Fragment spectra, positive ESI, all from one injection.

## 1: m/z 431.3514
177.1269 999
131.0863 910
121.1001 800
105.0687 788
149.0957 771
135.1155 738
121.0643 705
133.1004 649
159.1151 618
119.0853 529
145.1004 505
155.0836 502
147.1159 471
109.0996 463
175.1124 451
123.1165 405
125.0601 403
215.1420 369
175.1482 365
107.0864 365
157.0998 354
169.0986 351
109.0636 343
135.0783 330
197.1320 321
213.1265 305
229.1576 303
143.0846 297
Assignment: Ion formula C28H47O3+; adduct and structure open. Eluted at 11.7 min.
Assigned peaks: 105.0687 = C8H9+; 109.0636 = C7H9O+; 119.0853 = C9H11+; 121.0643 = C8H9O+; 123.1165 = C9H15+; 125.0601 = C7H9O2+; 135.1155 = C10H15+; 143.0846 = C11H11+; 145.1004 = C11H13+; 147.1159 = C11H15+; 149.0957 = C10H13O+; 157.0998 = C12H13+; 159.1151 = C12H15+; 175.1482 = C13H19+; 177.1269 = C12H17O+; 197.1320 = C15H17+; 213.1265 = C15H17O+; 215.1420 = C15H19O+; 229.1576 = C16H21O+

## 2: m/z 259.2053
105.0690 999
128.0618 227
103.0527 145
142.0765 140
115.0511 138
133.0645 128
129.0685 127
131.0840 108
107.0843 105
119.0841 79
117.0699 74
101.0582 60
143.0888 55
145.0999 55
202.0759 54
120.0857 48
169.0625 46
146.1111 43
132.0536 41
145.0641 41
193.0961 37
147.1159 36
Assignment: Ion formula C18H27O+; adduct and structure open. Class: Prenol lipids. Eluted at 11.7 min.
Assigned peaks: 105.0690 = C8H9+; 107.0843 = C8H11+; 117.0699 = C9H9+; 119.0841 = C9H11+; 128.0618 = C10H8+•; 129.0685 = C10H9+; 131.0840 = C10H11+; 133.0645 = C9H9O+; 142.0765 = C11H10+•; 145.0641 = C10H9O+; 145.0999 = C11H13+

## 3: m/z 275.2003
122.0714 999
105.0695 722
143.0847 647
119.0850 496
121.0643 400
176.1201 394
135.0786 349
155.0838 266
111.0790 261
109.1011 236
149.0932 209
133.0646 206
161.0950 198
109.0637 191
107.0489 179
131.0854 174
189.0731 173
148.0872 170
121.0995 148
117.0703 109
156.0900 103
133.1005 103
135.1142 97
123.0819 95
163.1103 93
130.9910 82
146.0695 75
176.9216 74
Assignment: Ion formula C18H27O2+; adduct and structure open. Eluted at 11.8 min.
Assigned peaks: 105.0695 = C8H9+; 107.0489 = C7H7O+; 109.0637 = C7H9O+; 109.1011 = C8H13+; 111.0790 = C7H11O+; 119.0850 = C9H11+; 121.0643 = C8H9O+; 122.0714 = C8H10O+•; 131.0854 = C10H11+; 133.0646 = C9H9O+; 143.0847 = C11H11+; 148.0872 = C10H12O+•; 161.0950 = C11H13O+; 163.1103 = C11H15O+

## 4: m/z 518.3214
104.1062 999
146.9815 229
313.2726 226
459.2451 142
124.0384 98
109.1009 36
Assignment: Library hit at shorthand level: LPC 16:0 | C24H50NO7P | [M+Na]+. (lysophosphatidylcholine). Eluted at 11.8 min.
Assigned peaks: 104.1062 = C5H14NO+; 109.1009 = C8H13+; 146.9815 = C2H5NaO4P+; 313.2726 = C19H37O3+; 459.2451 = C21H41NaO7P+ loss of C3H9N

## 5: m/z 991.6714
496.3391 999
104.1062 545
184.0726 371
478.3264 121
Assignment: Ion formula C48H101N2O14P2+; adduct and structure open. Eluted at 11.8 min.
Assigned peaks: 104.1062 = C5H14NO+; 184.0726 = C5H15NO4P+; 478.3264 = C24H49NO6P+

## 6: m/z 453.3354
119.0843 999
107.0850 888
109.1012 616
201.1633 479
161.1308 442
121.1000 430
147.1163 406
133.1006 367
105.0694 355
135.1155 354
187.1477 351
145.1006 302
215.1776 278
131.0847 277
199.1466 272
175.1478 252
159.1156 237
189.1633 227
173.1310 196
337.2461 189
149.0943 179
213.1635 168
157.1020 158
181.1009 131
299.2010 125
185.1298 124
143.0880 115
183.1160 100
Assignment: Ion formula C30H45O3+; adduct and structure open. Eluted at 12.1 min.
Assigned peaks: 105.0694 = C8H9+; 107.0850 = C8H11+; 109.1012 = C8H13+; 119.0843 = C9H11+; 131.0847 = C10H11+; 135.1155 = C10H15+; 145.1006 = C11H13+; 147.1163 = C11H15+; 159.1156 = C12H15+; 161.1308 = C12H17+; 173.1310 = C13H17+; 175.1478 = C13H19+; 181.1009 = C14H13+; 183.1160 = C14H15+; 187.1477 = C14H19+; 189.1633 = C14H21+; 199.1466 = C15H19+; 201.1633 = C15H21+; 213.1635 = C16H21+; 215.1776 = C16H23+

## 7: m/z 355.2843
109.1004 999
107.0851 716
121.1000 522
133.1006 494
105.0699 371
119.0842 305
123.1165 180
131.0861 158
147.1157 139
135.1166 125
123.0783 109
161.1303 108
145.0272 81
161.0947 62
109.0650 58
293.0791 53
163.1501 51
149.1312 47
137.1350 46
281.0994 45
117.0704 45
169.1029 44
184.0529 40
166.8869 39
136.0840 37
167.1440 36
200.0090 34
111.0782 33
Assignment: C21H39O4+ fits the precursor and fragments; [M+H]+ of C21H38O4. Structure not assigned. Eluted at 12.1 min.
Assigned peaks: 105.0699 = C8H9+; 107.0851 = C8H11+; 109.0650 = C7H9O+; 109.1004 = C8H13+; 119.0842 = C9H11+; 123.1165 = C9H15+; 135.1166 = C10H15+; 147.1157 = C11H15+; 149.1312 = C11H17+; 161.0947 = C11H13O+

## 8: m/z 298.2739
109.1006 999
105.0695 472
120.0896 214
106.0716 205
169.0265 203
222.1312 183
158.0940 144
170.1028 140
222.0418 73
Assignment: Ion formula C18H36NO2+; adduct and structure open. Eluted at 12.2 min.
Assigned peaks: 105.0695 = C8H9+; 109.1006 = C8H13+

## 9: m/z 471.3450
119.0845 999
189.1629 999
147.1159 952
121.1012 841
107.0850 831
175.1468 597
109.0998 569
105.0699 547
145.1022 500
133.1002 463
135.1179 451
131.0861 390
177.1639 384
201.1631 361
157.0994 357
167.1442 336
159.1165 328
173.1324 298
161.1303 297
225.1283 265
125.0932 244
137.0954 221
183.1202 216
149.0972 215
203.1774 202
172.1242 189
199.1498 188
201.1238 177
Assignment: Ion formula C30H47O4+; adduct and structure open. Eluted at 12.5 min.
Assigned peaks: 105.0699 = C8H9+; 107.0850 = C8H11+; 109.0998 = C8H13+; 119.0845 = C9H11+; 137.0954 = C9H13O+; 147.1159 = C11H15+; 157.0994 = C12H13+; 159.1165 = C12H15+; 172.1242 = C13H16+•; 173.1324 = C13H17+; 175.1468 = C13H19+; 189.1629 = C14H21+; 201.1631 = C15H21+

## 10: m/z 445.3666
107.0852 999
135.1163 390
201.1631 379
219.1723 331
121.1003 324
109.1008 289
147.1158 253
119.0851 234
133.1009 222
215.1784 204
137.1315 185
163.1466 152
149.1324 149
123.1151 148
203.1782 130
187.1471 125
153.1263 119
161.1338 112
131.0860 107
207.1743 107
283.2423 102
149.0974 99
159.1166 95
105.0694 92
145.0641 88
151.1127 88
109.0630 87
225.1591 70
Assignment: Likely formula C29H48O3 ([M+H]+, ion C29H49O3+). Eluted at 12.6 min.
Assigned peaks: 105.0694 = C8H9+; 107.0852 = C8H11+; 109.1008 = C8H13+; 119.0851 = C9H11+; 135.1163 = C10H15+; 137.1315 = C10H17+; 145.0641 = C10H9O+; 147.1158 = C11H15+; 149.1324 = C11H17+; 153.1263 = C10H17O+; 159.1166 = C12H15+; 163.1466 = C12H19+; 187.1471 = C14H19+; 201.1631 = C15H21+; 203.1782 = C15H23+; 215.1784 = C16H23+; 219.1723 = C15H23O+

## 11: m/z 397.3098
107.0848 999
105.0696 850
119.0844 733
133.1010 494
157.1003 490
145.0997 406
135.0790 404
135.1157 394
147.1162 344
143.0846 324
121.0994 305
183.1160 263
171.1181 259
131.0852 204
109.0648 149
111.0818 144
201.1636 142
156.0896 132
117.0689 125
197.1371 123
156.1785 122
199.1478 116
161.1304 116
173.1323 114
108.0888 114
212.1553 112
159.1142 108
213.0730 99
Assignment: Ion formula C27H41O2+; adduct and structure open. Eluted at 12.7 min.
Assigned peaks: 105.0696 = C8H9+; 107.0848 = C8H11+; 109.0648 = C7H9O+; 117.0689 = C9H9+; 119.0844 = C9H11+; 131.0852 = C10H11+; 135.0790 = C9H11O+; 135.1157 = C10H15+; 143.0846 = C11H11+; 145.0997 = C11H13+; 147.1162 = C11H15+; 157.1003 = C12H13+; 173.1323 = C13H17+; 183.1160 = C14H15+; 199.1478 = C15H19+; 201.1636 = C15H21+; 212.1553 = C16H20+•

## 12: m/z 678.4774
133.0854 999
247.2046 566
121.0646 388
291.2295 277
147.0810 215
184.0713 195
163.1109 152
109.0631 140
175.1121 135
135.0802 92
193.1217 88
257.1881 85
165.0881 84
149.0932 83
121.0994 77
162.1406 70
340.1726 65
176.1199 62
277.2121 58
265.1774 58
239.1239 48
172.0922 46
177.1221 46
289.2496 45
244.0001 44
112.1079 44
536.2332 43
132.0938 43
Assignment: Likely formula C35H64O11 ([M+NH4]+, ion C35H68NO11+). Class: Phenol ethers. Eluted at 12.7 min.
Assigned peaks: 121.0646 = C8H9O+; 135.0802 = C9H11O+; 163.1109 = C11H15O+; 184.0713 = C9H12O4+•; 193.1217 = C12H17O2+; 247.2046 = C17H27O+; 257.1881 = C18H25O+; 291.2295 = C19H31O2+; 340.1726 = C17H26NO6+
Candidates for C35H64O11 [M+NH4]+, with the chance of each: CCCCCCCCCc1ccc(OCCOCCOCCOCCOCCOCCOCCOCCOCCOCCO)cc1, p=45%; CCCCCCCCCc1ccccc1OCCOCCOCCOCCOCCOCCOCCOCCOCCOCCO, p=6%; not listed, p=49%

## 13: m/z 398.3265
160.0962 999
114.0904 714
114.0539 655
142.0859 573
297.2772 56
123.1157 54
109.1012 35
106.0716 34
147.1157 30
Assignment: Ion formula C23H44NO4+; adduct and structure open. Class: Carboxylic acids and derivatives. Eluted at 12.8 min.
Assigned peaks: 114.0539 = C5H8NO2+; 114.0904 = C6H12NO+; 123.1157 = C9H15+; 142.0859 = C7H12NO2+; 160.0962 = C7H14NO3+; 297.2772 = C19H37O2+

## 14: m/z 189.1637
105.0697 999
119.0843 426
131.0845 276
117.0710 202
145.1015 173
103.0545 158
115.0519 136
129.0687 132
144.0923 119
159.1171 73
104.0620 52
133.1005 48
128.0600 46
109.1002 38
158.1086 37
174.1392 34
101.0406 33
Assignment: Ion formula C14H21+; adduct and structure open. Eluted at 13.2 min.
Assigned peaks: 103.0545 = C8H7+ loss of C6H14; 105.0697 = C8H9+ loss of C6H12; 119.0843 = C9H11+ loss of C5H10; 131.0845 = C10H11+ loss of C4H10

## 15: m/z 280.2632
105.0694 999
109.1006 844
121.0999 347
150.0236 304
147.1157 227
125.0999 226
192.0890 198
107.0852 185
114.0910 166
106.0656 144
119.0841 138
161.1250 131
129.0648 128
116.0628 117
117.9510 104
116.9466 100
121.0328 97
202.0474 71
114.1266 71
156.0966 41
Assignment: Ion formula C18H34NO+; adduct and structure open. Eluted at 13.3 min.
Assigned peaks: 105.0694 = C8H9+; 107.0852 = C8H11+; 109.1006 = C8H13+; 114.0910 = C6H12NO+; 114.1266 = C7H16N+; 119.0841 = C9H11+; 147.1157 = C11H15+

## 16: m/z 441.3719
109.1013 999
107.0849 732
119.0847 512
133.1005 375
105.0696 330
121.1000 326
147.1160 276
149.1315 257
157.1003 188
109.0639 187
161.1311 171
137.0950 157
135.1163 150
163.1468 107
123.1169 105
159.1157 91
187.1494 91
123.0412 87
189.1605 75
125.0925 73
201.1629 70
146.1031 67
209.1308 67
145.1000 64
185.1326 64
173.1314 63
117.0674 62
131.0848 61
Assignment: Ion formula C30H49O2+; adduct and structure open. Eluted at 13.4 min.
Assigned peaks: 105.0696 = C8H9+; 107.0849 = C8H11+; 109.0639 = C7H9O+; 109.1013 = C8H13+; 119.0847 = C9H11+; 123.1169 = C9H15+; 131.0848 = C10H11+; 135.1163 = C10H15+; 137.0950 = C9H13O+; 145.1000 = C11H13+; 147.1160 = C11H15+; 149.1315 = C11H17+; 157.1003 = C12H13+; 159.1157 = C12H15+; 161.1311 = C12H17+; 163.1468 = C12H19+; 173.1314 = C13H17+; 201.1629 = C15H21+; 209.1308 = C16H17+

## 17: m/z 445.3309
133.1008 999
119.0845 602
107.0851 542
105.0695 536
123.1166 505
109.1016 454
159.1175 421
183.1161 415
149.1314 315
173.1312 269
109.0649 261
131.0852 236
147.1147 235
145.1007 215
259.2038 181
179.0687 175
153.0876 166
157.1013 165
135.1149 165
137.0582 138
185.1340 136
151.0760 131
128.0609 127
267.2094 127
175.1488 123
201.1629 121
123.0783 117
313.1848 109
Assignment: Best ion formula, uncertain: C28H45O4+. Eluted at 13.5 min.
Assigned peaks: 105.0695 = C8H9+; 107.0851 = C8H11+; 109.0649 = C7H9O+; 109.1016 = C8H13+; 119.0845 = C9H11+; 123.1166 = C9H15+; 128.0609 = C10H8+•; 131.0852 = C10H11+; 137.0582 = C8H9O2+; 145.1007 = C11H13+; 149.1314 = C11H17+; 157.1013 = C12H13+; 173.1312 = C13H17+; 179.0687 = C10H11O3+; 183.1161 = C14H15+; 201.1629 = C15H21+; 259.2038 = C18H27O+; 267.2094 = C20H27+

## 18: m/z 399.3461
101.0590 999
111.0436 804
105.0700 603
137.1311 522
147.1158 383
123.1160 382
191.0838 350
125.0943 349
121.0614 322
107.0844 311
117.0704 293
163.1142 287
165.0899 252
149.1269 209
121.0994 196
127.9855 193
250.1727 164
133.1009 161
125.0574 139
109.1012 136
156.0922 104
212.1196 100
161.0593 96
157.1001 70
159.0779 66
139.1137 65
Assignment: Ion formula C24H47O4+; adduct and structure open. Eluted at 13.5 min.
Assigned peaks: 101.0590 = C5H9O2+; 105.0700 = C8H9+; 107.0844 = C8H11+; 109.1012 = C8H13+; 111.0436 = C6H7O2+; 123.1160 = C9H15+; 137.1311 = C10H17+; 147.1158 = C11H15+; 157.1001 = C12H13+; 165.0899 = C10H13O2+

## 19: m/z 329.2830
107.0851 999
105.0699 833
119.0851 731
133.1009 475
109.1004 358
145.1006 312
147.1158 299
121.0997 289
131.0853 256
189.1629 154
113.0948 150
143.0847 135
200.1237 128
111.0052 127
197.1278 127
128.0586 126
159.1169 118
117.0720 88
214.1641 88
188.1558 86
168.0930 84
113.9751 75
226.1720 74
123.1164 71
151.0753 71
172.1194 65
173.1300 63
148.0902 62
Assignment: Ion formula C23H37O+; adduct and structure open. Eluted at 13.5 min.
Assigned peaks: 105.0699 = C8H9+; 107.0851 = C8H11+; 109.1004 = C8H13+; 113.0948 = C7H13O+; 119.0851 = C9H11+; 123.1164 = C9H15+; 131.0853 = C10H11+; 143.0847 = C11H11+; 145.1006 = C11H13+; 147.1158 = C11H15+; 159.1169 = C12H15+; 189.1629 = C14H21+

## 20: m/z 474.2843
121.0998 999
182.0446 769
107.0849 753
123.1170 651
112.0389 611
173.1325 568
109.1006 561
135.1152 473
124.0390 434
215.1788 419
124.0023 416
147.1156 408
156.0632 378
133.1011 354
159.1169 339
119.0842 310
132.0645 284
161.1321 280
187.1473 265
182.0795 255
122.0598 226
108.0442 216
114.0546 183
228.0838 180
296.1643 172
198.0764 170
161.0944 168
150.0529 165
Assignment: Ion formula C27H40NO6+; adduct and structure open. Eluted at 13.6 min.
Assigned peaks: 107.0849 = C8H11+; 108.0442 = C6H6NO+; 109.1006 = C8H13+; 112.0389 = C5H6NO2+; 114.0546 = C5H8NO2+; 119.0842 = C9H11+; 122.0598 = C7H8NO+; 123.1170 = C9H15+; 124.0390 = C6H6NO2+; 132.0645 = C5H10NO3+; 135.1152 = C10H15+; 147.1156 = C11H15+; 159.1169 = C12H15+; 161.0944 = C11H13O+; 161.1321 = C12H17+; 173.1325 = C13H17+; 182.0446 = C8H8NO4+; 182.0795 = C9H12NO3+; 187.1473 = C14H19+; 215.1788 = C16H23+

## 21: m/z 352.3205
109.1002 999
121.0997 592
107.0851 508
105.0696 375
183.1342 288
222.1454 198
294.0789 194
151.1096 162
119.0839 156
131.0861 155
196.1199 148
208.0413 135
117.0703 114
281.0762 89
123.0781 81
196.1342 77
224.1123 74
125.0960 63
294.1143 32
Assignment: Ion formula C22H42NO2+; adduct and structure open. Eluted at 13.7 min.
Assigned peaks: 105.0696 = C8H9+; 107.0851 = C8H11+; 109.1002 = C8H13+; 125.0960 = C8H13O+

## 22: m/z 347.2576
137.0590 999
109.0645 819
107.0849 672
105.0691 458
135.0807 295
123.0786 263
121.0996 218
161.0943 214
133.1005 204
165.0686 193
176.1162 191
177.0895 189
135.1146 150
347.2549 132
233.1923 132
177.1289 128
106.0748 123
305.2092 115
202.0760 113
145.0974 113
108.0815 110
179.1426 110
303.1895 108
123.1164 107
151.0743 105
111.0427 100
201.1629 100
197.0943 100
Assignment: Ion formula C22H35O3+; adduct and structure open. Eluted at 13.7 min.
Assigned peaks: 105.0691 = C8H9+; 107.0849 = C8H11+; 109.0645 = C7H9O+; 111.0427 = C6H7O2+; 123.1164 = C9H15+; 135.0807 = C9H11O+; 137.0590 = C8H9O2+; 151.0743 = C9H11O2+; 161.0943 = C11H13O+; 165.0686 = C13H9+; 177.0895 = C11H13O2+; 179.1426 = C12H19O+; 201.1629 = C15H21+; 305.2092 = C19H29O3+ loss of C3H6; 347.2549 = C22H35O3+ (precursor)
Candidates for C22H34O3 [M+H]+, with the chance of each: CC(CO)C1CCC2C3CCC4=CC(=O)CCC4(C)C3(O)CCC12C, p=13%; CC(CO)C1CCC2C3C(O)CC4=CC(=O)CCC4(C)C3CCC12C, p=8%; CCC(O)C1CCC2C3CCC4=CC(=O)CCC4(C)C3(O)CCC12C, p=6%; not listed, p=73%

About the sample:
Organism or sample type: Oldenlandia diffusa
Instrument: 6545 Q-TOF LC/MS
Preparation in this study: 50% ethanol extract; LC-Q-TOF (Agilent 6545), positive ion mode, data-dependent acquisition.
Material: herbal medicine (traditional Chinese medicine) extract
Extract: 50% ethanol
Data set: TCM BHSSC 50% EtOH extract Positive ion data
